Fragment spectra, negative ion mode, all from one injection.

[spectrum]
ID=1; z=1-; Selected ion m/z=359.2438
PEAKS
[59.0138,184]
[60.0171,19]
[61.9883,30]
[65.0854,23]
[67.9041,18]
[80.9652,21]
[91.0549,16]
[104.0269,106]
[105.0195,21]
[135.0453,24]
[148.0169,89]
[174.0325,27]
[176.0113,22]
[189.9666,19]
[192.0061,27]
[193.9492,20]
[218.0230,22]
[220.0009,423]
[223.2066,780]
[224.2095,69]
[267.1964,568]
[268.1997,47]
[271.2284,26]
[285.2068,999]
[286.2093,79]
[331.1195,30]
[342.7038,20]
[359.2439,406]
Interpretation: Ion formula C19H35O6-; adduct and structure open. Confidence 1.00. Collision energy 27.5.
Peaks:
359.2439 precursor
285.2068 C16H29O4- (loss of C3H6O2)
267.1964 C16H27O3- (loss of C3H8O3)
223.2066 C15H27O- (loss of C4H8O5)
104.0269 C7H4O-•
59.0138 C2H3O2-

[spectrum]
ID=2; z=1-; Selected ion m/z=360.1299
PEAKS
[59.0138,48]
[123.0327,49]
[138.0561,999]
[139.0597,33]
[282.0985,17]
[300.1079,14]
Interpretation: Ion formula C15H22NO9-; adduct and structure open. Confidence 0.99. Collision energy 27.5.
Peaks:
138.0561 C7H8NO2-
59.0138 C2H3O2-

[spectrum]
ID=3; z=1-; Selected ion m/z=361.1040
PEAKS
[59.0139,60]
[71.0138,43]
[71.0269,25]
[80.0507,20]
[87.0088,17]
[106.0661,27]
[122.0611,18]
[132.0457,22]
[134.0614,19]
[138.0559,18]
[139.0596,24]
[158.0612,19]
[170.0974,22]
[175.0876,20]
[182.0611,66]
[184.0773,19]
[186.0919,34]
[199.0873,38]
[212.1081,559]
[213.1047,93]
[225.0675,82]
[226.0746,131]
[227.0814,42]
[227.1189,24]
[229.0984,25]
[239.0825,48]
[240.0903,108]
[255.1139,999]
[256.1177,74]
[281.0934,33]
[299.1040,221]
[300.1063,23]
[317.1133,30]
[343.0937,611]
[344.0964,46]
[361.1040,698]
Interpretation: C17H17N2O7-; most likely C17H18N2O7 as [M-H]-. No structure assigned. Confidence 0.77. Collision energy 27.5.
Peaks:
361.1040 precursor
343.0937 C17H15N2O6- (loss of H2O)
299.1040 C16H15N2O4- (loss of CH2O3)
255.1139 C15H15N2O2- (loss of C2H2O5)
240.0903 C14H12N2O2-•
239.0825 C14H11N2O2- (loss of C3H6O5)
226.0746 C13H10N2O2-•
225.0675 C13H9N2O2- (loss of C4H8O5)
213.1047 C13H13N2O- (loss of C4H4O6)
212.1081 C14H14NO- (loss of C3H3NO6)
182.0611 C12H8NO- (loss of C5H9NO6)
71.0138 C3H3O2-
59.0139 C2H3O2-

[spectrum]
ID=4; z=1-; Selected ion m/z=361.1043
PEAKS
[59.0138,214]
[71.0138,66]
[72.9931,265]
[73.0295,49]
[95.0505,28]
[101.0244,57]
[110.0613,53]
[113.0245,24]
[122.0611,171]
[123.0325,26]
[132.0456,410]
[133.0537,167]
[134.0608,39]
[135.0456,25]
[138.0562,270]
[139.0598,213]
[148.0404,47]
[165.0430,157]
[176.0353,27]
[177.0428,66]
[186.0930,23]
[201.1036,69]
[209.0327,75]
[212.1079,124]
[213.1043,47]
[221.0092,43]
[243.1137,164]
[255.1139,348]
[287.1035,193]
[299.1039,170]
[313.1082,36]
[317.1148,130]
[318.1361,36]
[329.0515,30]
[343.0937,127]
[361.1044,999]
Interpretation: C17H17N2O7-; most likely C17H18N2O7 as [M-H]-. No structure assigned. Confidence 0.77. Collision energy 27.5.
Peaks:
361.1044 precursor
343.0937 C17H15N2O6- (loss of H2O)
317.1148 C16H17N2O5- (loss of CO2)
299.1039 C16H15N2O4- (loss of CH2O3)
287.1035 C15H15N2O4- (loss of C2H2O3)
255.1139 C15H15N2O2- (loss of C2H2O5)
243.1137 C14H15N2O2- (loss of C3H2O5)
213.1043 C13H13N2O- (loss of C4H4O6)
212.1079 C14H14NO- (loss of C3H3NO6)
209.0327 C9H7NO5-•
201.1036 C12H13N2O- (loss of C5H4O6)
186.0930 C12H12NO- (loss of C5H5NO6)
177.0428 C9H7NO3-•
176.0353 C9H6NO3- (loss of C8H11NO4)
165.0430 C8H7NO3-•
148.0404 C8H6NO2-
138.0562 C7H8NO2-
135.0456 C8H7O2-
134.0608 C8H8NO-
133.0537 C8H7NO-•
132.0456 C8H6NO-
122.0611 C7H8NO-
113.0245 C5H5O3-
110.0613 C6H8NO-
101.0244 C4H5O3-
95.0505 C6H7O-
73.0295 C3H5O2-
72.9931 C2HO3-
71.0138 C3H3O2-
59.0138 C2H3O2-

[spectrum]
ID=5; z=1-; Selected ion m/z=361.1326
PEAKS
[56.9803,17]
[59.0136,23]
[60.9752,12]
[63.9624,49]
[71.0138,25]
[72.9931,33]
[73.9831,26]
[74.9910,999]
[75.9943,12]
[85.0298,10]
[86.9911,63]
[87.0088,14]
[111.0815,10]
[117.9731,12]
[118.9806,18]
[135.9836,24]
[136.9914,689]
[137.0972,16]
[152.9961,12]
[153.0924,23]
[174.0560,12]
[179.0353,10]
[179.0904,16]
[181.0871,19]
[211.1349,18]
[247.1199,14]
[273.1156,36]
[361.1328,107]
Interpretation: Formula only (level 4): C16H26O7S, [M-H]-. Collision energy 27.5.
Peaks:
361.1328 precursor
136.9914 C3H5O4S-
86.9911 C3H3OS-
74.9910 C2H3OS-

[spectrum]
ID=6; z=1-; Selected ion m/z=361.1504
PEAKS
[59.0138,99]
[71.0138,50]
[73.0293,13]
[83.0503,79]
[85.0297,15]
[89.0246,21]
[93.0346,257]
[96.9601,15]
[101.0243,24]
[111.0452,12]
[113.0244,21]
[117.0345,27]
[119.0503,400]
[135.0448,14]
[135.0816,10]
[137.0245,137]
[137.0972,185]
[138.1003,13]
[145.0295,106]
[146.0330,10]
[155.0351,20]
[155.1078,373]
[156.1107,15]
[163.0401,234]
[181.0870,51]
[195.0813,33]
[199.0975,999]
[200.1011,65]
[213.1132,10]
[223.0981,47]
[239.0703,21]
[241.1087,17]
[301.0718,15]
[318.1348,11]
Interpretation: Ion formula C16H25O9-; adduct and structure open. Confidence 1.00. Collision energy 27.5.
Peaks:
223.0981 C12H15O4- (loss of C4H10O5)
199.0975 C10H15O4- (loss of C6H10O5)
181.0870 C10H13O3- (loss of C6H12O6)
163.0401 C9H7O3- (loss of C7H18O6)
155.1078 C9H15O2-
145.0295 C9H5O2-
137.0972 C9H13O-
137.0245 C7H5O3-
119.0503 C8H7O-
93.0346 C6H5O-
83.0503 C5H7O-
71.0138 C3H3O2-
59.0138 C2H3O2-

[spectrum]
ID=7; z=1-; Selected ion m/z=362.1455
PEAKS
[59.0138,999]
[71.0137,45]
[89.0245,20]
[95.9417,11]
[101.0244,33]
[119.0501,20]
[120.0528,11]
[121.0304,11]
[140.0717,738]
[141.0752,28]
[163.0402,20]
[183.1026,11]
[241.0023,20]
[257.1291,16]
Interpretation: Ion formula C15H24NO9-; adduct and structure open. Confidence 0.95. Collision energy 27.5.
Peaks:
140.0717 C7H10NO2-
71.0137 C3H3O2-
59.0138 C2H3O2-

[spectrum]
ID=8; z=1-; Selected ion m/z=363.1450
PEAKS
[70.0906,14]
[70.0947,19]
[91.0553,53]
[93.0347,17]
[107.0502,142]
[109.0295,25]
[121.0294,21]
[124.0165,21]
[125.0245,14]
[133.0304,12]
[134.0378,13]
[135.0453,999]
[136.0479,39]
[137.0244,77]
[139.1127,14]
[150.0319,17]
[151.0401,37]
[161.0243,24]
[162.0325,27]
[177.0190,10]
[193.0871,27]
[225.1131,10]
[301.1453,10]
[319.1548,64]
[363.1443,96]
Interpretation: C19H23O7-; most likely C19H24O7 as [M-H]-. No structure assigned. Confidence 0.86. Collision energy 27.5.
Peaks:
363.1443 precursor
137.0244 C7H5O3-
135.0453 C8H7O2-
107.0502 C7H7O-
91.0553 C7H7-

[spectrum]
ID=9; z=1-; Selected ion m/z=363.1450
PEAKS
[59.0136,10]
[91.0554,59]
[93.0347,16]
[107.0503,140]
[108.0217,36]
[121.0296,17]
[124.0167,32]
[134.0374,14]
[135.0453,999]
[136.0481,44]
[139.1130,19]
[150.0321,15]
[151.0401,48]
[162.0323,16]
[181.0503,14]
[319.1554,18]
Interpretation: C19H23O7-; most likely C19H24O7 as [M-H]-. No structure assigned. Confidence 0.87. Collision energy 27.5.
Peaks:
151.0401 C8H7O3-
135.0453 C8H7O2-
107.0503 C7H7O-
91.0554 C7H7-

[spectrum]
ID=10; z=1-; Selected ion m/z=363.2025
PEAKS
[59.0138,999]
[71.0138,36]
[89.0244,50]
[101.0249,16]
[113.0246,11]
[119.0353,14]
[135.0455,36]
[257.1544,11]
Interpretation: Ion formula C17H31O8-; adduct and structure open. Confidence 1.00. Collision energy 27.5.
Peaks:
89.0244 C3H5O3-
59.0138 C2H3O2-

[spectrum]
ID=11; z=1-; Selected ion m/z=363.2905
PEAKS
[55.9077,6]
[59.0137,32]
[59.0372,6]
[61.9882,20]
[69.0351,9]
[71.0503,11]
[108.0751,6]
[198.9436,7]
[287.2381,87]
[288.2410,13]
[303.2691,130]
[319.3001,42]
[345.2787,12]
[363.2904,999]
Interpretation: Ion formula C23H39O3-; adduct and structure open. Confidence 0.96. Collision energy 27.5.
Peaks:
363.2904 precursor
303.2691 C21H35O- (loss of C2H4O2)
287.2381 C20H31O- (loss of C3H8O2)
71.0503 C4H7O-
69.0351 C4H5O-
59.0137 C2H3O2-

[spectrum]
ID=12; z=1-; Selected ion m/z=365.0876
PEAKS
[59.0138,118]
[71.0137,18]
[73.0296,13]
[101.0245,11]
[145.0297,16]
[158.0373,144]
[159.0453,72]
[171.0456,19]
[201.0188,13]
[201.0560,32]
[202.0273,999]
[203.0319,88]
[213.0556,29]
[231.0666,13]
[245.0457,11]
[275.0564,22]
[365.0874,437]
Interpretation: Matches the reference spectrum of 1-hydroxy-4-[(2S,3R,4S,5S,6R)-3,4,5-trihydroxy-6-(hydroxymethyl)oxan-2-yl]oxynaphthalene-2-carboxylic acid. Formula C17H18O9, ion [M-H]-, structure O=C(O)c1cc(OC2OC(CO)C(O)C(O)C2O)c2ccccc2c1O. Stereochemistry is not determined. Belongs to Organic oxygen compounds / Organooxygen compounds. Collision energy 27.5.
Peaks:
365.0874 precursor
231.0666 C13H11O4- (loss of C4H6O5)
213.0556 C13H9O3- (loss of C4H8O6)
202.0273 C11H6O4-•
201.0560 C12H9O3- (loss of C5H8O6)
171.0456 C11H7O2- (loss of C6H10O7)
159.0453 C10H7O2-
158.0373 C10H6O2-•
73.0296 C3H5O2-

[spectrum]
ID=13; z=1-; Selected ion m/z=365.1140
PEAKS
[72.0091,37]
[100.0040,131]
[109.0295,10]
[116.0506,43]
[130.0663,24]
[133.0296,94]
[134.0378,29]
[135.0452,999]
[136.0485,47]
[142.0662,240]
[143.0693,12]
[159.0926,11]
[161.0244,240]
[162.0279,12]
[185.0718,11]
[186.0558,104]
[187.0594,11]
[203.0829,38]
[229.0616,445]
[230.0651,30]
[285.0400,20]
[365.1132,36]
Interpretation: [M-H]- of N-Caffeoyltryptophan (C20H18N2O5); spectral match. O=C(C=Cc1ccc(O)c(O)c1)NC(Cc1c[nH]c2ccccc12)C(=O)O. Compound class: Organic acids and derivatives > Carboxylic acids and derivatives. Collision energy 27.5.
Peaks:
365.1132 precursor
229.0616 C12H9N2O3- from *C(=O)NC(Cc1c[nH]c2ccccc12)C(=O)O
203.0829 C11H11N2O2- from *NC(Cc1c[nH]c2ccccc12)C(=O)O
186.0558 C11H8NO2- from *C(Cc1c[nH]c2ccccc12)C(=O)O
185.0718 C11H9N2O- (loss of C9H8O4)
161.0244 C9H5O3- from *C(=O)C=Cc1ccc(O)c(O)c1
159.0926 C10H11N2-
142.0662 C10H8N-
135.0452 C8H7O2- from *C=Cc1ccc(O)c(O)c1
133.0296 C8H5O2- from *C=Cc1ccc(O)c(O)c1
130.0663 C9H8N- from *Cc1c[nH]c2ccccc12
116.0506 C8H6N- from *c1c[nH]c2ccccc12
109.0295 C6H5O2- from *c1ccc(O)c(O)c1
100.0040 C3H2NO3-
72.0091 C2H2NO2-

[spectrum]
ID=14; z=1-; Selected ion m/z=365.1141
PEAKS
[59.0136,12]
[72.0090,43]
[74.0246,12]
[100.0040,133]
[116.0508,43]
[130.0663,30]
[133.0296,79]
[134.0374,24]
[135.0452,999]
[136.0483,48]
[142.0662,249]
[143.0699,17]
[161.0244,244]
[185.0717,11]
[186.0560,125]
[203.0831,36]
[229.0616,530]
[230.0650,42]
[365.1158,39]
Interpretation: Putatively N-Caffeoyltryptophan (C20H18N2O5, [M-H]-): O=C(C=Cc1ccc(O)c(O)c1)NC(Cc1c[nH]c2ccccc12)C(=O)O. Collision energy 27.5.
Peaks:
365.1158 precursor
229.0616 C12H9N2O3- from *C(=O)NC(Cc1c[nH]c2ccccc12)C(=O)O
203.0831 C11H11N2O2- from *NC(Cc1c[nH]c2ccccc12)C(=O)O
186.0560 C11H8NO2- from *C(Cc1c[nH]c2ccccc12)C(=O)O
185.0717 C11H9N2O- (loss of C9H8O4)
161.0244 C9H5O3- from *C(=O)C=Cc1ccc(O)c(O)c1
142.0662 C10H8N-
135.0452 C8H7O2- from *C=Cc1ccc(O)c(O)c1
133.0296 C8H5O2- from *C=Cc1ccc(O)c(O)c1
130.0663 C9H8N- from *Cc1c[nH]c2ccccc12
116.0508 C8H6N- from *c1c[nH]c2ccccc12
100.0040 C3H2NO3-
74.0246 C2H4NO2- glycinate
72.0090 C2H2NO2-

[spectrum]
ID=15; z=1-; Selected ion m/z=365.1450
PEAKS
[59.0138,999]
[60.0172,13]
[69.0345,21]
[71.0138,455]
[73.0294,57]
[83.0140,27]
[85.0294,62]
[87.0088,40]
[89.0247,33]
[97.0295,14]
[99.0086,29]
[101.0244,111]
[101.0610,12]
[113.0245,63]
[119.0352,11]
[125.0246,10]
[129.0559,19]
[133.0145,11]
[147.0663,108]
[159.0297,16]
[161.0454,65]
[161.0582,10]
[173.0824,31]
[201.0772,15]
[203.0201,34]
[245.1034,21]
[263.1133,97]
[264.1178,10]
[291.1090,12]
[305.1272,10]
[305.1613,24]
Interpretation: Ion formula C15H25O10-; adduct and structure open. Confidence 1.00. Collision energy 27.5.
Peaks:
263.1133 C11H19O7- (loss of C4H6O3)
161.0454 C6H9O5-
147.0663 C6H11O4-
113.0245 C5H5O3-
101.0244 C4H5O3-
87.0088 C3H3O3-
85.0294 C4H5O2-
73.0294 C3H5O2-
71.0138 C3H3O2-
59.0138 C2H3O2-

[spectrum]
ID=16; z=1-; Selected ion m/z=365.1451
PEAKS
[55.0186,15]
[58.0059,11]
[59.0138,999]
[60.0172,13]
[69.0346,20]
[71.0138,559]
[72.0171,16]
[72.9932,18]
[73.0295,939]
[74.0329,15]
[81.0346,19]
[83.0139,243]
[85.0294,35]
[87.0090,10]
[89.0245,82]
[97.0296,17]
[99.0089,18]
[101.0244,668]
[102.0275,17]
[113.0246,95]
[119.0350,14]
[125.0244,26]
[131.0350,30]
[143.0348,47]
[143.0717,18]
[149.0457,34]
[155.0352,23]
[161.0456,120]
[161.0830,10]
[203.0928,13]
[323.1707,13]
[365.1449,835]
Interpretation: Ion formula C15H25O10-; adduct and structure open. Confidence 1.00. Collision energy 27.5.
Peaks:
365.1449 precursor
161.0456 C6H9O5-
143.0348 C6H7O4-
113.0246 C5H5O3-
101.0244 C4H5O3-
89.0245 C3H5O3-
83.0139 C4H3O2-
73.0295 C3H5O2-
71.0138 C3H3O2-
59.0138 C2H3O2-

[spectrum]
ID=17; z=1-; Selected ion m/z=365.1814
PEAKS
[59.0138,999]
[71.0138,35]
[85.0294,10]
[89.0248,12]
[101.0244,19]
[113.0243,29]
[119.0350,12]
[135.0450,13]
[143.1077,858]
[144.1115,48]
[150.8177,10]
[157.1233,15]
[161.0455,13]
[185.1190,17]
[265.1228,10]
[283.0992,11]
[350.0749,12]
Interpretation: Ion formula C16H29O9-; adduct and structure open. Confidence 1.00. Collision energy 27.5.
Peaks:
143.1077 C8H15O2-
59.0138 C2H3O2-

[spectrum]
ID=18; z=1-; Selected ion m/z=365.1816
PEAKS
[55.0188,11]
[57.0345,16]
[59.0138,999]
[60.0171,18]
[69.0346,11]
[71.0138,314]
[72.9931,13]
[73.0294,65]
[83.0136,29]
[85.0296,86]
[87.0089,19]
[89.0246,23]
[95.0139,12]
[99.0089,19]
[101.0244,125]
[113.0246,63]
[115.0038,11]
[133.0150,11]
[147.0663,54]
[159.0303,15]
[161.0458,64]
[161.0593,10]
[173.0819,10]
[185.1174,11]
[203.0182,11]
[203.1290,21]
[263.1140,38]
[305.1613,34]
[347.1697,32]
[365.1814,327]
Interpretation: Ion formula C16H29O9-; adduct and structure open. Class: Fatty Acyls. Confidence 1.00. Collision energy 27.5.
Peaks:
365.1814 precursor
161.0458 C6H9O5-
147.0663 C6H11O4-
113.0246 C5H5O3-
101.0244 C4H5O3-
85.0296 C4H5O2-
73.0294 C3H5O2-
71.0138 C3H3O2-
59.0138 C2H3O2-

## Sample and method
Study organism: Adiantum capillus-veneris
Acquired on: Q Exactive
Study: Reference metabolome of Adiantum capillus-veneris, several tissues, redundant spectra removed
